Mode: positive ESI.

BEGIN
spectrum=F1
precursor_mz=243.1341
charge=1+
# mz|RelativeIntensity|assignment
69.0697|0.14|C5H9+
83.9998|0.04|
84.0442|0.77|C4H6NO+
84.0805|0.05|C5H10N+
86.0962|1.00|C5H12N+
111.0915|0.08|C6H11N2+
129.0657|0.19|C5H9N2O2+
141.0662|0.12|C6H9N2O2+
153.0712|0.05|
197.1284|0.11|C10H17N2O2+ loss of CH2O2
201.9631|0.05|
END
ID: Likely formula C11H18N2O4 ([M+H]+, ion C11H19N2O4+). Likely class: Carboxylic acids and derivatives. Estimated probability 0.80. tR 3.0 min.
Structure candidates for C11H18N2O4 [M+H]+, most likely first: 3-(5-butan-2-yl-3,6-dioxopiperazin-2-yl)propanoic acid, CCC(C)C1NC(=O)C(CCC(=O)O)NC1=O, p=0.07; PyroglutamylIsoleucine, CCC(C)C(NC(=O)C1CCC(=O)N1)C(=O)O, p=0.06; Pyroglutamylleucine, CC(C)CC(NC(=O)C1CCC(=O)N1)C(=O)O, p=0.05; not listed, p=0.82

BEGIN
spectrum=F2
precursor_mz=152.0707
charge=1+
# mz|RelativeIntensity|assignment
53.0385|0.03|
55.0540|0.06|C4H7+ loss of C4H3NO2
65.0384|0.10|C5H5+ loss of C3H5NO2
67.0414|0.06|
67.0541|0.06|C5H7+ loss of C3H3NO2
68.0494|0.06|C4H6N+ loss of C4H4O2
69.9498|0.06|
79.0540|0.04|
80.0491|0.09|C5H6N+ loss of C3H4O2
81.0334|0.09|C5H5O+ loss of C3H5NO
82.0649|1.00|C5H8N+ loss of C3H2O2
83.0144|0.03|
83.0489|0.83|C5H7O+ loss of C3H3NO
92.0487|0.03|
109.0519|0.03|
110.0599|0.45|C6H8NO+ loss of C2H2O
134.0599|0.06|C8H8NO+ loss of H2O
152.0708|0.11|C8H10NO2+ (precursor)
END
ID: The ion is C8H10NO2+. Likely class: Furans. Estimated probability 1.00. tR 3.0 min.

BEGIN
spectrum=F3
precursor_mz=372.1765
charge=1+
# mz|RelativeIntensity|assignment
70.0650|0.10|C4H8N+
84.0442|0.85|C4H6NO+
86.0962|1.00|C5H12N+
111.0915|0.14|C6H11N2+
130.0497|0.27|C5H8NO3+
132.1020|0.21|C6H14NO2+
151.1230|0.26|C9H15N2+
152.1071|0.08|C9H14NO+
197.1286|0.38|C10H17N2O2+
198.1120|0.11|C10H16NO3+
223.0724|0.11|
224.0918|0.08|C11H14NO4+
241.0817|0.16|C10H13N2O5+
262.1065|0.09|C14H16NO4+
280.1197|0.09|
308.1151|0.10|
326.1704|0.14|C15H24N3O5+ loss of CH2O2
372.1751|0.17|C16H26N3O7+ (precursor)
END
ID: The ion is C16H26N3O7+. Likely class: Carboxylic acids and derivatives. Estimated probability 0.97. tR 2.8 min.

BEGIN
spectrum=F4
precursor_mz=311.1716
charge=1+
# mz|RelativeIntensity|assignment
110.0711|1.00|C5H8N3+
116.0358|0.03|
139.1351|0.04|
152.0817|0.42|C7H10N3O+
180.0770|0.19|C8H10N3O2+
183.0335|0.04|
239.0599|0.06|
281.2310|0.03|
END
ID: Likely formula C14H22N4O4 ([M+H]+, ion C14H23N4O4+). Likely class: Carboxylic acids and derivatives. Estimated probability 0.99. tR 2.9 min.

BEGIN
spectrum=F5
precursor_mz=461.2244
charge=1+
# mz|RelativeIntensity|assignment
84.0443|0.09|C4H6NO+
86.0962|0.60|C5H12N+
89.0708|0.05|C3H9N2O+
110.0596|0.05|C6H8NO+
130.0498|0.12|C5H8NO3+
132.1018|0.75|C6H14NO2+
155.0814|0.07|C7H11N2O2+
183.0765|0.10|C8H11N2O3+
184.0605|0.11|C8H10NO4+
198.1122|0.27|C10H16NO3+
201.0869|0.31|C8H13N2O4+
219.0979|0.12|C8H15N2O5+
243.1337|0.06|C11H19N2O4+
244.1180|0.17|C11H18NO5+
261.1444|1.00|C11H21N2O5+
286.1766|0.18|C13H24N3O4+
332.1817|0.49|C14H26N3O6+
461.2240|0.05|C19H33N4O9+ (precursor)
END
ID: Likely formula C19H32N4O9 ([M+H]+, ion C19H33N4O9+). Likely class: Carboxylic acids and derivatives. Estimated probability 0.99. tR 3.0 min.

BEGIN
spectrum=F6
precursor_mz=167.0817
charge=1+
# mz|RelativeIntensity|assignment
53.0383|0.01|
80.0490|0.03|
81.0444|0.04|C4H5N2+ loss of C4H6O2
84.9594|0.04|
94.0648|0.03|
95.0601|0.01|
106.0647|0.02|
107.0600|0.02|
108.0679|0.29|C6H8N2+•
111.0552|0.01|
121.0758|1.00|C7H9N2+ loss of CH2O2
122.0836|0.54|C7H10N2+•
123.0914|0.06|C7H11N2+ loss of CO2
125.0706|0.02|
149.0708|0.09|C8H9N2O+ loss of H2O
167.0815|0.45|C8H11N2O2+ (precursor)
END
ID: The ion is C8H11N2O2+. Possibly formed in the source. Estimated probability 1.00. tR 2.8 min.

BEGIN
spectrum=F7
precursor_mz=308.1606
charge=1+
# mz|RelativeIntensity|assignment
63.9799|0.03|
76.9903|0.02|
87.0891|0.02|
90.0180|0.03|
133.0755|0.03|
135.0913|0.10|C8H11N2+
161.0841|0.03|
161.1072|0.79|C10H13N2+
179.1179|1.00|C10H15N2O+
199.2483|0.03|
308.1599|0.16|C15H22N3O4+ (precursor)
END
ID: Best ion formula, uncertain: C15H22N3O4+. Estimated probability 0.56. tR 2.9 min.

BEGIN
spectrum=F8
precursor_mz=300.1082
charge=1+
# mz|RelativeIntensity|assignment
70.0650|0.05|C4H8N+
85.0283|0.03|
124.0756|0.16|C7H10NO+
125.0597|0.04|
130.0497|0.03|
131.0726|0.02|
134.0962|0.05|C9H12N+
148.0755|0.03|
152.0704|0.39|C8H10NO2+
162.0912|0.38|C10H12NO+
170.0810|0.04|C8H12NO3+
180.1018|0.08|C10H14NO2+
190.0861|0.74|C11H12NO2+
208.0967|1.00|C11H14NO3+ loss of C2H4O4
218.0811|0.05|C12H12NO3+ loss of CH6O4
236.0916|0.41|C12H14NO4+ loss of CH2O2 + H2O
254.1021|0.21|C12H16NO5+ loss of CH2O2
282.0974|0.03|
END
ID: Likely formula C13H17NO7 ([M+H]+, ion C13H18NO7+). Likely class: Carboxylic acids and derivatives. Estimated probability 0.93. tR 2.8 min.

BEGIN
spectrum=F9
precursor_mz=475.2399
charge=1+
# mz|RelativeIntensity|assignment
70.0649|0.16|C4H8N+
72.0805|1.00|C4H10N+
84.0443|0.14|C4H6NO+
84.0808|0.10|C5H10N+
86.0963|0.18|C5H12N+
102.0549|0.15|C4H8NO2+
129.1019|0.12|C6H13N2O+
130.0501|0.08|C5H8NO3+
215.1030|0.30|C9H15N2O4+
217.0822|0.25|C8H13N2O5+
225.1223|0.13|C11H17N2O3+
243.1337|0.16|C11H19N2O4+
245.0769|0.33|C9H13N2O6+
316.1519|0.15|C15H24O7+•
344.1470|0.14|
376.1693|0.06|
END
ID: Likely formula C20H34N4O9 ([M+H]+, ion C20H35N4O9+). Estimated probability 0.97. tR 2.9 min.
Structure candidates for C20H34N4O9 [M+H]+, most likely first: CC(C)CC(NC(=O)C(CCC(=O)O)NC(=O)C(CC(=O)O)NC(=O)C(N)C(C)C)C(=O)O (in silico), p=0.05; CCC(C)C(NC(=O)C(CCC(=O)O)NC(=O)C(CC(=O)O)NC(=O)C(N)C(C)C)C(=O)O (in silico), p=0.05; not listed, p=0.90

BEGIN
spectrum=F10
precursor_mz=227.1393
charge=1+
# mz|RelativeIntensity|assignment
55.0542|0.04|
68.0492|0.37|C4H6N+
69.0696|0.04|C5H9+
70.0648|0.12|C4H8N+
84.0444|0.06|
86.0598|0.63|C4H8NO+
86.0962|1.00|C5H12N+
93.0694|0.05|C7H9+
100.0389|0.08|
100.1120|0.04|
114.0548|0.19|C5H8NO2+
114.0911|0.08|C6H12NO+
136.1124|0.05|C9H14N+ loss of C2H5NO3
140.9866|0.05|
152.9864|0.08|
153.1382|0.08|C9H17N2+ loss of C2H2O3
181.1334|0.04|C10H17N2O+ loss of CH2O2
227.1397|0.14|C11H19N2O3+ (precursor)
END
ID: Formula C11H18N2O3, ion [M+H]+. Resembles cyclo(L-Leu-L-4-Hyp) (C1(=O)NC(CC(C)C)C(=O)N2CC(O)CC12) but not peak for peak; possibly an isomer. Compound class: Organic acids and derivatives > Carboxylic acids and derivatives. tR 2.9 min.

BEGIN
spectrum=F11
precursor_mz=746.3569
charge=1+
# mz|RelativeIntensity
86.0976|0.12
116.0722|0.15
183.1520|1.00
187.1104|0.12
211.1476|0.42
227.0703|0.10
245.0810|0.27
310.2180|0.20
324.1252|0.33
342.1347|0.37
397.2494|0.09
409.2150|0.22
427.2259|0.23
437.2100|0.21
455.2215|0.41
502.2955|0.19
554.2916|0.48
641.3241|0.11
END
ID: Not annotated. tR 2.9 min.

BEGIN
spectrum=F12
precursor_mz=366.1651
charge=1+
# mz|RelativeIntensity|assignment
84.0443|0.12|C4H6NO+
89.0709|0.03|
120.0808|1.00|C8H10N+
130.0499|0.11|C5H8NO3+
131.0492|0.04|
138.0550|0.03|
146.0965|0.04|C10H12N+
155.0815|0.04|
166.0507|0.04|
166.0864|0.68|C9H12NO2+
184.0607|0.16|C8H10NO4+
186.0915|0.21|C12H12NO+
201.0871|0.10|C8H13N2O4+
219.0980|0.04|C8H15N2O5+
232.0973|0.07|C13H14NO3+
278.1028|0.03|
295.1293|0.11|C14H19N2O5+ loss of C3H5NO
320.1609|0.03|
END
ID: Likely formula C17H23N3O6 ([M+H]+, ion C17H24N3O6+). Likely class: Carboxylic acids and derivatives. Estimated probability 1.00. tR 3.0 min.
Structure candidates for C17H23N3O6 [M+H]+, most likely first: CC(N)C(=O)NC(CCC(=O)NC(Cc1ccccc1)C(=O)O)C(=O)O (in silico), p=0.22; not listed, p=0.78

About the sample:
Species: Amycolatopsis japonicum
MS platform: Orbitrap ID-X
Preparation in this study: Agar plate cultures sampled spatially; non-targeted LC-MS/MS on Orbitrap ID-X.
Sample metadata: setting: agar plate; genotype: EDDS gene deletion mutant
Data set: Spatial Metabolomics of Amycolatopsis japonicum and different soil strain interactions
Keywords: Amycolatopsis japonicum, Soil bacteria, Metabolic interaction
